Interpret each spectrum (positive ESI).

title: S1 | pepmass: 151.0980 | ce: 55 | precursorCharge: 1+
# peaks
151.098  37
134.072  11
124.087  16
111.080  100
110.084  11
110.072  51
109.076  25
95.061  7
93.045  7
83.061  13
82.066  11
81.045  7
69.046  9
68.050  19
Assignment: Ion formula C7H11N4+; adduct and structure open. (p = 0.99). Retention 956 s.
Assigned peaks: 151.098 C7H11N4+ (precursor); 134.072 C7H8N3+ (loss of NH3); 124.087 C6H10N3+ (loss of HCN); 110.072 C5H8N3+ (loss of C2H3N); 109.076 C6H9N2+ (loss of CH2N2); 95.061 C5H7N2+ (loss of C2H4N2); 93.045 C5H5N2+ (loss of C2H6N2); 83.061 C4H7N2+ (loss of C3H4N2); 82.066 C5H8N+ (loss of C2H3N3); 81.045 C4H5N2+ (loss of C3H6N2); 69.046 C3H5N2+ (loss of C4H6N2); 68.050 C4H6N+ (loss of C3H5N3)

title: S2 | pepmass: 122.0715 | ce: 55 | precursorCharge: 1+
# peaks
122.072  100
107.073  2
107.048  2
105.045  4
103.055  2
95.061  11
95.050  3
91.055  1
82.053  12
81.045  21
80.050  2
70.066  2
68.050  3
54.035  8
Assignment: Ion formula C6H8N3+; adduct and structure open. (p = 1.00). Retention 958 s.
Assigned peaks: 122.072 C6H8N3+ (precursor); 107.048 C5H5N3+•; 105.045 C6H5N2+ (loss of NH3); 95.061 C5H7N2+ (loss of HCN); 81.045 C4H5N2+ (loss of C2H3N); 80.050 C5H6N+ (loss of CH2N2); 68.050 C4H6N+ (loss of C2H2N2); 54.035 C3H4N+ (loss of C3H4N2)

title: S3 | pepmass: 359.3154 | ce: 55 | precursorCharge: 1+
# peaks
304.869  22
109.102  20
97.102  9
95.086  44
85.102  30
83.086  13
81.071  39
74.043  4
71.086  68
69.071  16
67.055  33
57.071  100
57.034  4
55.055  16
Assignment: C21H42O4, seen as [M+H]+: MG 18:0. (monoacylglycerol). Retention 961 s.
Assigned peaks: 109.102 C8H13+; 97.102 C7H13+; 95.086 C7H11+; 85.102 C6H13+; 83.086 C6H11+; 81.071 C6H9+; 71.086 C5H11+; 69.071 C5H9+; 67.055 C5H7+; 57.071 C4H9+; 57.034 C3H5O+; 55.055 C4H7+

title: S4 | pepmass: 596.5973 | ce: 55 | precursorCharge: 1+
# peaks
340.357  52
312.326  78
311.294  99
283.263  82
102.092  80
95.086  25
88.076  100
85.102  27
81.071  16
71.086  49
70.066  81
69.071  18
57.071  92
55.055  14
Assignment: Ion formula C38H78NO3+; adduct and structure open. (p = 0.99). Retention 968 s.
Assigned peaks: 95.086 C7H11+; 85.102 C6H13+; 81.071 C6H9+; 71.086 C5H11+; 69.071 C5H9+; 57.071 C4H9+; 55.055 C4H7+

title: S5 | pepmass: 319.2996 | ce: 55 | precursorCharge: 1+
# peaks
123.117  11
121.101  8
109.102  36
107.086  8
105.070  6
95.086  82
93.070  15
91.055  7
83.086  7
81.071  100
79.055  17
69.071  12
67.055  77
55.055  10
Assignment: Ion formula C22H39O+; adduct and structure open. Class: Fatty Acyls. (p = 1.00). Retention 980 s.
Assigned peaks: 123.117 C9H15+ (loss of C13H24O); 121.101 C9H13+ (loss of C13H26O); 109.102 C8H13+; 107.086 C8H11+; 105.070 C8H9+; 95.086 C7H11+; 93.070 C7H9+; 91.055 C7H7+; 83.086 C6H11+; 81.071 C6H9+; 79.055 C6H7+; 69.071 C5H9+; 67.055 C5H7+; 55.055 C4H7+

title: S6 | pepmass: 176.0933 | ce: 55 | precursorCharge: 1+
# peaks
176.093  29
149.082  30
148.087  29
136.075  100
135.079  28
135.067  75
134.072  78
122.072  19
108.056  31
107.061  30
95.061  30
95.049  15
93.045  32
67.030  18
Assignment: Ion formula C8H10N5+; adduct and structure open. (p = 0.99). Retention 981 s.
Assigned peaks: 176.093 C8H10N5+ (precursor); 149.082 C7H9N4+ (loss of HCN); 136.075 C6H8N4+•; 135.079 C7H9N3+•; 135.067 C6H7N4+ (loss of C2H3N); 134.072 C7H8N3+ (loss of CH2N2); 122.072 C6H8N3+ (loss of C2H2N2); 108.056 C5H6N3+ (loss of C3H4N2); 107.061 C6H7N2+ (loss of C2H3N3); 95.061 C5H7N2+ (loss of C3H3N3); 95.049 C4H5N3+•; 93.045 C5H5N2+ (loss of C3H5N3); 67.030 C3H3N2+ (loss of C5H7N3)

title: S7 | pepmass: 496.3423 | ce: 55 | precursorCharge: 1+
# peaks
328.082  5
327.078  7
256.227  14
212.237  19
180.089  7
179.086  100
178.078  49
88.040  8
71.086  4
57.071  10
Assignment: Likely formula C31H45NO4 ([M+H]+, ion C31H46NO4+). Class: Fluorenes. (p = 0.95). Retention 982 s.
Assigned peaks: 256.227 C15H30NO2+; 212.237 C14H30N+; 179.086 C14H11+; 178.078 C14H10+•; 88.040 C3H6NO2+; 57.071 C4H9+

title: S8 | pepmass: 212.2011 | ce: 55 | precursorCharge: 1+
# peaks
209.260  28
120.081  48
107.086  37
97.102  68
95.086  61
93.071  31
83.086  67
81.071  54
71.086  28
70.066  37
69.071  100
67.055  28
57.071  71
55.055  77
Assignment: Ion formula C13H26NO+; adduct and structure open. (p = 1.00). Retention 982 s.
Assigned peaks: 107.086 C8H11+ (loss of C5H15NO); 97.102 C7H13+ (loss of C6H13NO); 95.086 C7H11+ (loss of C6H15NO); 93.071 C7H9+ (loss of C6H17NO); 83.086 C6H11+ (loss of C7H15NO); 81.071 C6H9+ (loss of C7H17NO); 71.086 C5H11+ (loss of C8H15NO); 70.066 C4H8N+ (loss of C9H18O); 69.071 C5H9+ (loss of C8H17NO); 67.055 C5H7+ (loss of C8H19NO); 57.071 C4H9+ (loss of C9H17NO); 55.055 C4H7+ (loss of C9H19NO)

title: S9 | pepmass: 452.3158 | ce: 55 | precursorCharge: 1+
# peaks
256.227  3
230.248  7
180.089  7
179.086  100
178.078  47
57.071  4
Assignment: Ion formula C29H42NO3+; adduct and structure open. Class: Fluorenes. (p = 0.94). Retention 983 s.
Assigned peaks: 230.248 C14H32NO+; 179.086 C14H11+; 178.078 C14H10+•

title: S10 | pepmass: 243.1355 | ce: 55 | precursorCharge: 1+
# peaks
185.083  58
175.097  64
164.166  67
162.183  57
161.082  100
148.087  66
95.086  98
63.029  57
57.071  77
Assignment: Ion formula C12H15N6+; adduct and structure open. This ion alone may not settle the call. (p = 0.98). Retention 984 s.
Assigned peaks: 185.083 C10H9N4+ (loss of C2H6N2); 161.082 C8H9N4+ (loss of C4H6N2); 148.087 C8H10N3+ (loss of C4H5N3); 95.086 C7H11+ (loss of C5H4N6); 57.071 C4H9+ (loss of C8H6N6)

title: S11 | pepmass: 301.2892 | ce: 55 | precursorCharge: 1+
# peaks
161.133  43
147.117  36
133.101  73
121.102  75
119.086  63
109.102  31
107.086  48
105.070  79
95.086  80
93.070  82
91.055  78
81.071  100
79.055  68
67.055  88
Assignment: Ion formula C22H37+; adduct and structure open. (p = 0.97). Retention 986 s.
Assigned peaks: 161.133 C12H17+ (loss of C10H20); 147.117 C11H15+ (loss of C11H22); 133.101 C10H13+ (loss of C12H24); 121.102 C9H13+ (loss of C13H24); 119.086 C9H11+ (loss of C13H26); 109.102 C8H13+ (loss of C14H24); 107.086 C8H11+ (loss of C14H26); 105.070 C8H9+ (loss of C14H28); 95.086 C7H11+; 93.070 C7H9+; 91.055 C7H7+; 81.071 C6H9+; 79.055 C6H7+; 67.055 C5H7+

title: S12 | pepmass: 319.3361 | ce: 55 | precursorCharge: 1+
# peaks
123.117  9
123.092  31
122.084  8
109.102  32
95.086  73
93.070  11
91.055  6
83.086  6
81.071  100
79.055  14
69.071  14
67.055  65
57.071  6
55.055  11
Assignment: Ion formula C23H43+; adduct and structure open. (p = 0.99). Retention 997 s.
Assigned peaks: 123.117 C9H15+ (loss of C14H28); 109.102 C8H13+; 95.086 C7H11+; 93.070 C7H9+; 83.086 C6H11+; 81.071 C6H9+; 79.055 C6H7+; 69.071 C5H9+; 67.055 C5H7+; 57.071 C4H9+; 55.055 C4H7+

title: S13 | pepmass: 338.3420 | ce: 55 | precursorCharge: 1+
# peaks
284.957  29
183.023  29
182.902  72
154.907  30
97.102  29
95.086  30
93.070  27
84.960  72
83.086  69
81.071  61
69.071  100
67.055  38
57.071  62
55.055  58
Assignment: Ion formula C22H44NO+; adduct and structure open. (p = 0.99). Retention 1014 s.
Assigned peaks: 97.102 C7H13+; 95.086 C7H11+; 93.070 C7H9+; 83.086 C6H11+; 81.071 C6H9+; 69.071 C5H9+; 67.055 C5H7+; 57.071 C4H9+; 55.055 C4H7+

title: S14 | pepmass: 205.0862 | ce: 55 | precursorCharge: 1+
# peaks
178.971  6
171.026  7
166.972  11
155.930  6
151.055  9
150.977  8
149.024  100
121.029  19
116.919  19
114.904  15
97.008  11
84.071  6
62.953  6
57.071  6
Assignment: Ion formula C12H13O3+; adduct and structure open. (p = 0.99). Retention 1196 s.
Assigned peaks: 151.055 C12H7+ (loss of 3 H2O); 149.024 C8H5O3+ (loss of C4H8); 121.029 C7H5O2+ (loss of C5H8O); 57.071 C4H9+ (loss of C8H4O3)
Structure candidates for C12H14O4 [M+H-H2O]+, most likely first: Diethyl phthalate, CCOC(=O)c1ccccc1C(=O)OCC, p=13%; Monobutyl phthalate, CCCCOC(=O)c1ccccc1C(=O)O, p=5%; none of these, p=82%

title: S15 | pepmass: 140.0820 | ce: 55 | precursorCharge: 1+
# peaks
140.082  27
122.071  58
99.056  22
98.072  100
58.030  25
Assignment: Likely formula C6H9N3O ([M+H]+, ion C6H10N3O+). Class: Organonitrogen compounds. (p = 0.99). Retention 1199 s.
Assigned peaks: 140.082 C6H10N3O+ (precursor); 122.071 C6H8N3+ (loss of H2O); 99.056 C4H7N2O+ (loss of C2H3N); 98.072 C4H8N3+ (loss of C2H2O); 58.030 C2H4NO+ (loss of C4H6N2)
Structure candidates for C6H9N3O [M+H]+, most likely first: N-(1-methylpyrazol-4-yl)acetamide, CC(=O)Nc1cnn(C)c1, p=7%; N-(2-methyl-1H-imidazol-5-yl)acetamide, CC(=O)Nc1cnc(C)[nH]1, p=6%; none of these, p=87%

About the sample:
Sample origin: Bacteroides thetaiotaomicron
Instrument: Thermo Q-Exactive HF
Study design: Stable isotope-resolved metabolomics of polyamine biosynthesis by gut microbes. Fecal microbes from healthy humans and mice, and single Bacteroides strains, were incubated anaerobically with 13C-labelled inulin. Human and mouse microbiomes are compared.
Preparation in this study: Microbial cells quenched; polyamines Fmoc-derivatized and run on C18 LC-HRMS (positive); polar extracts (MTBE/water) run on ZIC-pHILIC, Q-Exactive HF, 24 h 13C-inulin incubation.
Method: Fmoc-derivatization-LC-HRMS
Time: 24 h
Material: microbial cells
Treatment: 13C-labelled inulin tracer
Strain: ATCC 29148
Project: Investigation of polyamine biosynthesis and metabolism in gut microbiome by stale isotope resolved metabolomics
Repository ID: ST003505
